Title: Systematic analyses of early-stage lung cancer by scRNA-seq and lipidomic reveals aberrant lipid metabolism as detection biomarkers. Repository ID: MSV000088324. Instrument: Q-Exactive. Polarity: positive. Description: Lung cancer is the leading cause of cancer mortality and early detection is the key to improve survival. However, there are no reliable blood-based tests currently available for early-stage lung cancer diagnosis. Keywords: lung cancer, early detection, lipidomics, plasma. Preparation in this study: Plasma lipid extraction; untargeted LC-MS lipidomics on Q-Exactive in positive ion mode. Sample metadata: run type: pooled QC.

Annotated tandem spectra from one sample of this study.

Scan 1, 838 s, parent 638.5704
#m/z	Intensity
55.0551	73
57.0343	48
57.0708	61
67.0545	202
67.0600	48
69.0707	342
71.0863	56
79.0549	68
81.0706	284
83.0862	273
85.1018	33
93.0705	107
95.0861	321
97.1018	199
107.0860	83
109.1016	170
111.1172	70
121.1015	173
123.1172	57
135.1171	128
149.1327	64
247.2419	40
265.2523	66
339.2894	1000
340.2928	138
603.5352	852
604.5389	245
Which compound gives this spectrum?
Composition C39H76NO5+; not identified further. Likely class: Glycerolipids.
Peaks: 55.0551 C4H7+ | 57.0343 C3H5O+ | 57.0708 C4H9+ | 67.0545 C5H7+ | 69.0707 C5H9+ | 71.0863 C5H11+ | 79.0549 C6H7+ | 81.0706 C6H9+ | 83.0862 C6H11+ | 93.0705 C7H9+ | 95.0861 C7H11+ | 97.1018 C7H13+ | 107.0860 C8H11+ | 109.1016 C8H13+ | 111.1172 C8H15+ | 121.1015 C9H13+ | 123.1172 C9H15+ | 135.1171 C10H15+ | 149.1327 C11H17+ | 247.2419 C18H31+ | 265.2523 C18H33O+ | 339.2894 C21H39O3+ | 603.5352 C39H71O4+ loss of H2O + NH3

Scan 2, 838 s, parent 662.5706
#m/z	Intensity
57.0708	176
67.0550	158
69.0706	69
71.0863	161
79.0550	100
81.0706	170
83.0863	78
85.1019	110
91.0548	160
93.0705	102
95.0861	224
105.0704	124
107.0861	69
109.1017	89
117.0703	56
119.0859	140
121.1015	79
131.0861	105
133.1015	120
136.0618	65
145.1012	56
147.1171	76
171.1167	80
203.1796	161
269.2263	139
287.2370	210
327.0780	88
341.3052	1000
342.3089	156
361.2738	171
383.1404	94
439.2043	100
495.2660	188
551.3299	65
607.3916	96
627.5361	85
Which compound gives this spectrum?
DG 18:0_20:4, C41H72O5, [M+NH4]+; diacylglycerol by its class-specific fragments.
Peaks: 57.0708 C4H9+ | 67.0550 C5H7+ | 69.0706 C5H9+ | 71.0863 C5H11+ | 79.0550 C6H7+ | 81.0706 C6H9+ | 83.0863 C6H11+ | 85.1019 C6H13+ | 91.0548 C7H7+ | 93.0705 C7H9+ | 95.0861 C7H11+ | 105.0704 C8H9+ | 107.0861 C8H11+ | 109.1017 C8H13+ | 117.0703 C9H9+ | 119.0859 C9H11+ | 121.1015 C9H13+ | 131.0861 C10H11+ | 133.1015 C10H13+ | 136.0618 C4H10NO4+ | 145.1012 C11H13+ | 147.1171 C11H15+ | 171.1167 C13H15+ | 203.1796 C15H23+ | 269.2263 C20H29+ | 287.2370 C20H31O+ | 341.3052 C21H41O3+ | 361.2738 C23H37O3+ | 627.5361 C41H71O4+ loss of H2O + NH3

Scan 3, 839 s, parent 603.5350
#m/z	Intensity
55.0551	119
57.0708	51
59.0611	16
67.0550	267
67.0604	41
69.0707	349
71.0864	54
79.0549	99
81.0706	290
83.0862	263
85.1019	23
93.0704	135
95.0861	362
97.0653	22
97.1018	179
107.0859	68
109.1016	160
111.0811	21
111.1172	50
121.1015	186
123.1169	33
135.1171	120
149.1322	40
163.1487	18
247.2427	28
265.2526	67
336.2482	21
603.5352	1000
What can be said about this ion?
Ion C39H71O4+, likely [M+H-H2O]+ of C39H72O5; structure open. Likely class: Glycerolipids.
Peaks: 55.0551 C4H7+ | 57.0708 C4H9+ | 67.0550 C5H7+ | 69.0707 C5H9+ | 71.0864 C5H11+ | 79.0549 C6H7+ | 81.0706 C6H9+ | 83.0862 C6H11+ | 85.1019 C6H13+ | 93.0704 C7H9+ | 95.0861 C7H11+ | 97.0653 C6H9O+ | 97.1018 C7H13+ | 107.0859 C8H11+ | 109.1016 C8H13+ | 111.0811 C7H11O+ | 111.1172 C8H15+ | 121.1015 C9H13+ | 123.1169 C9H15+ | 135.1171 C10H15+ | 149.1322 C11H17+ | 163.1487 C12H19+ | 247.2427 C18H31+ | 265.2526 C18H33O+ | 603.5352 C39H71O4+ precursor

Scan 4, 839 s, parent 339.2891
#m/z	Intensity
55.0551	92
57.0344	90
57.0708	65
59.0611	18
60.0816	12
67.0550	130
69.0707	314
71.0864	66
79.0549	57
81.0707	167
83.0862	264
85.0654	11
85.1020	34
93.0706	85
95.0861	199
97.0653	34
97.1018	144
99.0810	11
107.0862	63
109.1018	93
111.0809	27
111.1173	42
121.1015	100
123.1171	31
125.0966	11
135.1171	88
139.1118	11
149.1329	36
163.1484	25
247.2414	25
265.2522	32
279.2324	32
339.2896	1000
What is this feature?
Composition C21H39O3+; not identified further. Likely class: Glycerolipids. Possibly formed in the source.
Peaks: 55.0551 C4H7+ | 57.0344 C3H5O+ | 57.0708 C4H9+ | 67.0550 C5H7+ | 69.0707 C5H9+ | 71.0864 C5H11+ | 79.0549 C6H7+ | 81.0707 C6H9+ | 83.0862 C6H11+ | 85.1020 C6H13+ | 93.0706 C7H9+ | 95.0861 C7H11+ | 97.0653 C6H9O+ | 97.1018 C7H13+ | 107.0862 C8H11+ | 109.1018 C8H13+ | 111.0809 C7H11O+ | 111.1173 C8H15+ | 121.1015 C9H13+ | 123.1171 C9H15+ | 135.1171 C10H15+ | 149.1329 C11H17+ | 163.1484 C12H19+ | 247.2414 C18H31+ loss of C3H8O3 | 265.2522 C18H33O+ loss of C3H6O2 | 279.2324 C18H31O2+ loss of C3H8O | 339.2896 C21H39O3+ precursor

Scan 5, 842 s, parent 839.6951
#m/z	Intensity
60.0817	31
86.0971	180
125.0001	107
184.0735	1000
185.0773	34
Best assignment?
Ion C49H96N2O6P+, likely [M+H]+ of C49H95N2O6P; structure open.
Peaks: 86.0971 C5H12N+

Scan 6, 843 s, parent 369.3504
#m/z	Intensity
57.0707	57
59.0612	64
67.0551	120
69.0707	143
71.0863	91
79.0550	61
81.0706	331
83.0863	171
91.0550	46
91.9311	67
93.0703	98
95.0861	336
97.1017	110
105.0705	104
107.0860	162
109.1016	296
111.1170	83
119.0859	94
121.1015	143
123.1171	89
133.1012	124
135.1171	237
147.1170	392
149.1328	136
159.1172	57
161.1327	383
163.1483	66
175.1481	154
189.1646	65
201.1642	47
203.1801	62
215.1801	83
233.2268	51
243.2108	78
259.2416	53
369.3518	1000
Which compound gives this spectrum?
Composition C27H45+; not identified further. Likely class: Steroids and steroid derivatives.
Peaks: 57.0707 C4H9+ | 67.0551 C5H7+ | 69.0707 C5H9+ | 71.0863 C5H11+ | 79.0550 C6H7+ | 81.0706 C6H9+ | 83.0863 C6H11+ | 91.0550 C7H7+ | 93.0703 C7H9+ | 95.0861 C7H11+ | 97.1017 C7H13+ | 105.0705 C8H9+ | 107.0860 C8H11+ | 109.1016 C8H13+ | 111.1170 C8H15+ | 119.0859 C9H11+ | 121.1015 C9H13+ | 123.1171 C9H15+ | 133.1012 C10H13+ | 135.1171 C10H15+ | 147.1170 C11H15+ | 149.1328 C11H17+ | 159.1172 C12H15+ | 161.1327 C12H17+ | 163.1483 C12H19+ | 175.1481 C13H19+ | 189.1646 C14H21+ | 201.1642 C15H21+ | 203.1801 C15H23+ | 215.1801 C16H23+ | 233.2268 C17H29+ | 243.2108 C18H27+ | 259.2416 C19H31+ | 369.3518 C27H45+ precursor

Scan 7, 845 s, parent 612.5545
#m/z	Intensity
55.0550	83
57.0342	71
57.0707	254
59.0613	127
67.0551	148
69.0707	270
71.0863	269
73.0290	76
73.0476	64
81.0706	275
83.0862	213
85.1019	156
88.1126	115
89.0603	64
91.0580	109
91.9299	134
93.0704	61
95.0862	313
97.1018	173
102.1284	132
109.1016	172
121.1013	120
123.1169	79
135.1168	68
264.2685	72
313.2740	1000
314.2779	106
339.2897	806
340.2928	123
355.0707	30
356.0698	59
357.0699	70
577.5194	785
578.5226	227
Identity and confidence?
Composition C37H74NO5+; not identified further. Likely class: Glycerolipids.
Peaks: 55.0550 C4H7+ | 57.0342 C3H5O+ | 57.0707 C4H9+ | 67.0551 C5H7+ | 69.0707 C5H9+ | 71.0863 C5H11+ | 73.0290 C3H5O2+ | 81.0706 C6H9+ | 83.0862 C6H11+ | 85.1019 C6H13+ | 93.0704 C7H9+ | 95.0862 C7H11+ | 97.1018 C7H13+ | 109.1016 C8H13+ | 121.1013 C9H13+ | 123.1169 C9H15+ | 135.1168 C10H15+ | 264.2685 C18H34N+ | 313.2740 C19H37O3+ | 339.2897 C21H39O3+ | 577.5194 C37H69O4+ loss of H2O + NH3

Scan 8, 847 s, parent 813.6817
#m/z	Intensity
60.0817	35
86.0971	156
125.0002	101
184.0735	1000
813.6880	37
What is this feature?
sphingomyelin; SM 42:2;O2; C47H93N2O6P; [M+H]+.
Peaks: 86.0971 C5H12N+ | 813.6880 C47H94N2O6P+ precursor

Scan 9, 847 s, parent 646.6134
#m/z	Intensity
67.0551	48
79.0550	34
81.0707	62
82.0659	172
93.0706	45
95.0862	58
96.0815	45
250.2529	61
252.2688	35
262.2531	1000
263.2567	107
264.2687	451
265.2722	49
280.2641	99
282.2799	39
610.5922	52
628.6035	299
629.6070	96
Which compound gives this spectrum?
[M+H]+ of Cer 42:3;O2, C42H79NO3 (rule-based lipid annotation). Sum composition; the individual chains are not resolved.
Peaks: 67.0551 C5H7+ | 81.0707 C6H9+ | 82.0659 C5H8N+ | 93.0706 C7H9+ | 95.0862 C7H11+ | 96.0815 C6H10N+ | 250.2529 C17H32N+ | 262.2531 C18H32N+ | 264.2687 C18H34N+ | 280.2641 C18H34NO+ | 610.5922 C42H76NO+ loss of 2 H2O | 628.6035 C42H78NO2+ loss of H2O

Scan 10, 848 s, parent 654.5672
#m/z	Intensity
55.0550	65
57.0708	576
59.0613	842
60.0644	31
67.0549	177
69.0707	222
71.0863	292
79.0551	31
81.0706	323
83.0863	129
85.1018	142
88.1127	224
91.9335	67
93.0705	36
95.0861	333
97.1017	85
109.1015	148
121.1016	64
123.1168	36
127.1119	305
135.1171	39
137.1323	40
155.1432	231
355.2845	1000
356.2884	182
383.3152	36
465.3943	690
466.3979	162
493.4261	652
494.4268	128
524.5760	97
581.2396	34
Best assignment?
Composition C39H76NO6+; not identified further. Likely class: Glycerolipids.
Peaks: 55.0550 C4H7+ | 57.0708 C4H9+ | 67.0549 C5H7+ | 69.0707 C5H9+ | 71.0863 C5H11+ | 81.0706 C6H9+ | 83.0863 C6H11+ | 85.1018 C6H13+ | 95.0861 C7H11+ | 97.1017 C7H13+ | 109.1015 C8H13+ | 121.1016 C9H13+ | 127.1119 C8H15O+ | 155.1432 C10H19O+ | 355.2845 C21H39O4+ | 465.3943 C29H53O4+ | 493.4261 C31H57O4+ | 524.5760 C35H74NO+

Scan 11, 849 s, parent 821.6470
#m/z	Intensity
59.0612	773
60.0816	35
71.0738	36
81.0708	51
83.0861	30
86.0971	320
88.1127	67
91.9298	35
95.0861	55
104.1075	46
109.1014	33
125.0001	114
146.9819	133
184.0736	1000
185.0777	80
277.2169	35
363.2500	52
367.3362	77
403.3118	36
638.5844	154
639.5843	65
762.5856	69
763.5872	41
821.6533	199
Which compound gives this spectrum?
Composition C46H91N2NaO6P+; not identified further. Likely class: Sphingolipids.
Peaks: 59.0612 C2H7N2+ | 81.0708 C6H9+ | 86.0971 C5H12N+ | 88.1127 C5H14N+ | 95.0861 C7H11+ | 104.1075 C5H14NO+ | 762.5856 C43H82NNaO6P+ loss of C3H9N | 821.6533 C46H91N2NaO6P+ precursor

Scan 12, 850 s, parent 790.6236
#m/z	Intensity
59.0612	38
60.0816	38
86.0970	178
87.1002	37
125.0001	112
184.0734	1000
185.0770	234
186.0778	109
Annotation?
Composition C44H89NO8P+; not identified further. Likely class: Glycerophospholipids.
Peaks: 86.0970 C5H12N+ | 125.0001 C2H6O4P+

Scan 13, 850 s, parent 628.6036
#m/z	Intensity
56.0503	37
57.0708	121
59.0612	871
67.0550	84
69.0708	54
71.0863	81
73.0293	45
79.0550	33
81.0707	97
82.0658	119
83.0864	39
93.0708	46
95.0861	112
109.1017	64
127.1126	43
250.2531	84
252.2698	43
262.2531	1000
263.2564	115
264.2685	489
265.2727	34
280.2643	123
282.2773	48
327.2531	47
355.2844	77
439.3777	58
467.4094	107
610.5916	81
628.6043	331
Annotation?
Composition C42H78NO2+; not identified further.
Peaks: 57.0708 C4H9+ | 67.0550 C5H7+ | 69.0708 C5H9+ | 71.0863 C5H11+ | 73.0293 C3H5O2+ | 81.0707 C6H9+ | 82.0658 C5H8N+ | 93.0708 C7H9+ | 95.0861 C7H11+ | 109.1017 C8H13+ | 127.1126 C8H15O+ | 250.2531 C17H32N+ | 252.2698 C17H34N+ | 262.2531 C18H32N+ | 264.2685 C18H34N+ | 280.2643 C18H34NO+ | 610.5916 C42H76NO+ loss of H2O | 628.6043 C42H78NO2+ precursor

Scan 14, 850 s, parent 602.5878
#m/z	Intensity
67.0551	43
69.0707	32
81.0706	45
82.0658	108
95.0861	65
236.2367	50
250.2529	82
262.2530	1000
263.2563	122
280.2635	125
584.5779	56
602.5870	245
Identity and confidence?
Composition C40H76NO2+; not identified further. Likely class: Fatty Acyls.
Peaks: 67.0551 C5H7+ | 81.0706 C6H9+ | 82.0658 C5H8N+ | 95.0861 C7H11+ | 236.2367 C16H30N+ | 250.2529 C17H32N+ | 262.2530 C18H32N+ | 280.2635 C18H34NO+ | 584.5779 C40H74NO+ loss of H2O | 602.5870 C40H76NO2+ precursor

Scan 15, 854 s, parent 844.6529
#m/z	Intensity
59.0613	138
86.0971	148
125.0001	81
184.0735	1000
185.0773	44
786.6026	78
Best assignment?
Composition C49H92NNaO6P+; not identified further. Another ion of the same compound would help confirm this.
Peaks: 86.0971 C5H12N+

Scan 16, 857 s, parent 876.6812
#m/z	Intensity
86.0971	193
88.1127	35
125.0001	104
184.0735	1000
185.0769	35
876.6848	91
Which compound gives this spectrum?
ether phosphatidylcholine; PC O-44:6; C52H94NO7P; [M+H]+.
Peaks: 86.0971 C5H12N+ | 125.0001 C2H6O4P+ | 876.6848 C52H95NO7P+ precursor

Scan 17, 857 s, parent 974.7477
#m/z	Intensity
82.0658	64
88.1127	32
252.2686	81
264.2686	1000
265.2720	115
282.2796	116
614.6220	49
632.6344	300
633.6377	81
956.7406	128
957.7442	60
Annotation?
Ion C54H104NO13+, likely [M+H]+ of C54H103NO13; structure open. Likely class: Sphingolipids.
Peaks: 82.0658 C5H8N+ | 252.2686 C17H34N+ | 264.2686 C18H34N+ | 282.2796 C18H36NO+ | 614.6220 C42H80NO+ | 632.6344 C42H82NO2+ | 956.7406 C54H102NO12+ loss of H2O

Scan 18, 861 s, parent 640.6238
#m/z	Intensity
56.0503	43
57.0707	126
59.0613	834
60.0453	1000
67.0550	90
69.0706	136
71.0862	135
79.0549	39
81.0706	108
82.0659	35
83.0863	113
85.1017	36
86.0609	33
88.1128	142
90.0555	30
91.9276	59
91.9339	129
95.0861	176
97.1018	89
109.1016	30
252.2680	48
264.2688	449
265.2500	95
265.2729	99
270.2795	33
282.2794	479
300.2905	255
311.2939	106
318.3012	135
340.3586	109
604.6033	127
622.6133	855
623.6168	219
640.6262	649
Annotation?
Ion C40H82NO4+, likely [M+H]+ of C40H81NO4; structure open. Likely class: Sphingolipids.
Peaks: 56.0503 C3H6N+ | 57.0707 C4H9+ | 60.0453 C2H6NO+ | 67.0550 C5H7+ | 69.0706 C5H9+ | 71.0862 C5H11+ | 81.0706 C6H9+ | 83.0863 C6H11+ | 88.1128 C5H14N+ | 95.0861 C7H11+ | 97.1018 C7H13+ | 252.2680 C17H34N+ | 264.2688 C18H34N+ | 282.2794 C18H36NO+ | 300.2905 C18H38NO2+ | 311.2939 C20H39O2+ | 318.3012 C18H40NO3+ | 340.3586 C22H46NO+ | 604.6033 C40H78NO2+ loss of 2 H2O | 622.6133 C40H80NO3+ loss of H2O | 640.6262 C40H82NO4+ precursor
